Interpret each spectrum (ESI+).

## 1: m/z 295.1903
107.0856	37	C8H11+
125.0961	47
127.0752	37	C7H11O2+
151.1119	37	C10H15O+
153.0911	58	C9H13O2+
167.1067	51	C10H15O2+
209.1171	51	C12H17O3+
249.1099	51
277.1799	42	C17H25O3+
295.1890	100	C17H27O4+ (precursor)
-> The ion is C17H27O4+. It comes off at 3.5 min.

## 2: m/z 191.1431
105.0699	20	C8H9+
107.0856	26	C8H11+
109.1012	18	C8H13+
121.1012	24
131.0856	30	C10H11+
133.1012	100	C10H13+
145.1012	29	C11H13+
149.1326	25	C11H17+
173.1325	60	C13H17+
191.1430	94	C13H19O+ (precursor)
-> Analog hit: b-Caryophyllene oxide | C=C1CCC2OC2(C)CCC2C1CC2(C)C | [M+H]+ | delta -30.0470 | -C2H6. So [M+H]+ of C13H18O. The scaffold is a hypothesis. It comes off at 3.6 min.

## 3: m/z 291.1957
99.0441	54	C5H7O2+
109.1013	37	C8H13+
119.0855	28	C9H11+
133.1012	35	C10H13+
135.0804	44	C9H11O+
137.0961	35	C9H13O+
145.1012	30	C11H13+
147.1168	100	C11H15+
273.1849	36	C18H25O2+
291.1954	44	C18H27O3+ (precursor)
-> The ion is C18H27O3+. It comes off at 3.6 min.

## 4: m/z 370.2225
79.0544	3
81.0701	20	C6H9+
86.0965	100	C5H12N+
99.0804	4	C6H11O+
107.0855	1
146.1175	6	C7H16NO2+
153.0913	3
225.1123	54	C12H17O4+
370.2231	52	C19H32NO6+ (precursor)
-> Best ion formula, uncertain: C19H32NO6+. It comes off at 3.6 min.

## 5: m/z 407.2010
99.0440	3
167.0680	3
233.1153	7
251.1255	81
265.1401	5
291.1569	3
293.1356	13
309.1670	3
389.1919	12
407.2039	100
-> Not annotated. It comes off at 3.6 min.

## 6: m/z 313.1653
81.0701	21	C6H9+
97.0648	50	C6H9O+
97.1012	74	C7H13+
107.0856	25	C8H11+
125.0597	61	C7H9O2+
125.0961	100
169.0859	36	C9H13O3+
189.1122	78	C9H17O4+
295.1541	48	C16H23O5+
313.1642	34	C16H25O6+ (precursor)
-> C16H25O6+; most likely C16H24O6 as [M+H]+. No structure assigned. It comes off at 3.6 min.

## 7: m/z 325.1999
93.0698	18	C7H9+
99.0440	32	C5H7O2+
107.0855	20	C8H11+
123.0805	27	C8H11O+
125.0961	21
127.1117	26	C8H15O+
135.0805	19	C9H11O+
183.1020	18	C10H15O3+
307.1901	27	C18H27O4+
325.1992	100	C18H29O5+ (precursor)
-> The ion is C18H29O5+. It comes off at 3.6 min.

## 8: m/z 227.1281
85.0650	49	C5H9O+
95.0492	64	C6H7O+
107.0856	47	C8H11+
123.0804	57	C8H11O+
145.1014	57	C11H13+
163.1118	100	C11H15O+
173.0962	54	C12H13O+
183.1017	82	C10H15O3+
191.1067	86	C12H15O2+
227.1271	67	C12H19O4+ (precursor)
-> The ion is C12H19O4+. It comes off at 3.7 min.

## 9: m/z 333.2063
95.0857	41	C7H11+
99.0442	52	C5H7O2+
109.0649	48	C7H9O+
119.0856	41	C9H11+
123.0805	43	C8H11O+
135.0806	42	C9H11O+
145.1014	57	C11H13+
149.0961	42	C10H13O+
159.1171	41	C12H15+
333.2054	100	C20H29O4+ (precursor)
-> The ion is C20H29O4+. It comes off at 3.7 min.

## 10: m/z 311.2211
105.0699	51	C8H9+
107.0856	100	C8H11+
123.0805	59	C8H11O+
127.1118	80	C8H15O+
165.1276	48	C11H17O+
175.1482	69	C13H19+
189.1274	52
193.1588	82	C13H21O+
211.1694	52	C13H23O2+
293.2112	51	C18H29O3+
-> The ion is C18H31O4+. It comes off at 3.7 min.

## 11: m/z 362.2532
83.0494	44	C5H7O+
85.0285	84	C4H5O2+
85.0647	24	C5H9O+
97.1012	32	C7H13+
101.0598	40	C5H9O2+
107.0856	63	C8H11+
123.0805	14	C8H11O+
125.0961	100
143.1066	84	C8H15O2+
153.0909	11	C9H13O2+
-> C18H36NO6+; most likely C18H32O6 as [M+NH4]+. No structure assigned. It comes off at 3.7 min.

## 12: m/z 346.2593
107.0855	35	C8H11+
127.1117	46	C8H15O+
155.1067	35	C9H15O2+
175.1482	35	C13H19+
189.1273	29	C13H17O+
193.1587	67
211.1693	90	C13H23O2+
275.2007	49	C18H27O2+
293.2109	57	C18H29O3+
311.2217	100	C18H31O4+
-> C18H36NO5+; most likely C18H32O5 as [M+NH4]+. No structure assigned. It comes off at 3.8 min.

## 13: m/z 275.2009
119.0856	10	C9H11+
131.0856	8	C10H11+
145.1012	7	C11H13+
147.1168	12	C11H15+
171.1167	10	C13H15+
177.1275	9	C12H17O+
189.1273	100	C13H17O+
217.1586	9	C15H21O+
257.1897	11	C18H25O+
275.2003	35	C18H27O2+ (precursor)
-> The ion is C18H27O2+. It comes off at 3.8 min.

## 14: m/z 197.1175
79.0546	6	C6H7+
81.0702	5	C6H9+
95.0856	20	C7H11+
105.0699	22	C8H9+
109.0650	9	C7H9O+
123.0804	100	C8H11O+
133.0648	6	C9H9O+
137.0600	6	C8H9O2+
151.0754	53	C9H11O2+
197.1169	5	C11H17O3+ (precursor)
-> The ion is C11H17O3+. It comes off at 3.8 min.

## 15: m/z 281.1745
127.1117	100	C8H15O+
131.0853	26	C10H11+
151.1116	25	C10H15O+
155.1066	53	C9H15O2+
159.0805	41
177.0908	66	C11H13O2+
195.1012	29	C11H15O3+
245.1538	44	C16H21O2+
263.1645	36	C16H23O3+
281.1731	74	C16H25O4+ (precursor)
-> The ion is C16H25O4+. It comes off at 3.8 min.

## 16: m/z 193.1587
93.0699	15	C7H9+
105.0700	10	C8H9+
107.0856	26	C8H11+
119.0856	19	C9H11+
133.1012	39	C10H13+
135.1168	100	C10H15+
137.0961	13	C9H13O+
147.1169	8	C11H15+
175.1482	52	C13H19+
193.1587	56	C13H21O+ (precursor)
-> The ion is C13H21O+. It comes off at 3.9 min.

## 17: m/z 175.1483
81.0700	10	C6H9+
91.0542	4	C7H7+
93.0699	3	C7H9+
95.0855	8	C7H11+
105.0699	16	C8H9+
107.0855	5	C8H11+
119.0855	43	C9H11+
133.1011	58	C10H13+
147.1168	13	C11H15+
175.1481	100	C13H19+ (precursor)
-> The ion is C13H19+. It comes off at 3.9 min.

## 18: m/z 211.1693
93.0699	22	C7H9+
95.0855	27	C7H11+
99.0441	100	C5H7O2+
107.0856	24	C8H11+
119.0856	28
133.1012	39	C10H13+
135.1168	83	C10H15+
141.0909	21	C8H13O2+
153.1274	34	C10H17O+
175.1481	60	C13H19+
-> C13H23O2+; most likely C13H22O2 as [M+H]+. No structure assigned. It comes off at 3.9 min.

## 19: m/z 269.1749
79.0544	34	C6H7+
81.0700	100	C6H9+
91.0543	23	C7H7+
93.0699	83	C7H9+
95.0855	28	C7H11+
107.0856	46	C8H11+
121.1011	28
149.1326	44	C11H17+
159.1169	32	C12H15+
269.1747	61	C15H25O4+ (precursor)
-> The ion is C15H25O4+. It comes off at 3.9 min.

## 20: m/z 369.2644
81.0701	52	C6H9+
93.0699	43	C7H9+
95.0856	37	C7H11+
107.0855	34	C8H11+
109.1012	35	C8H13+
147.1168	37	C11H15+
151.1118	34	C10H15O+
165.1275	37	C11H17O+
277.2164	100	C18H29O2+
369.2644	46	C21H37O5+ (precursor)
-> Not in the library, but it fragments like MG 18:2 offset by +13.9793 = +O -H2. Formula C21H36O5, [M+H]+. The formula is firmer than the structure. It comes off at 3.9 min.

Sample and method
Organism listed for the study: Homo sapiens
MS platform: Q Exactive
Setting: house
Material: surface swab
Extract: ethanol
Project: Homechem LCMS data
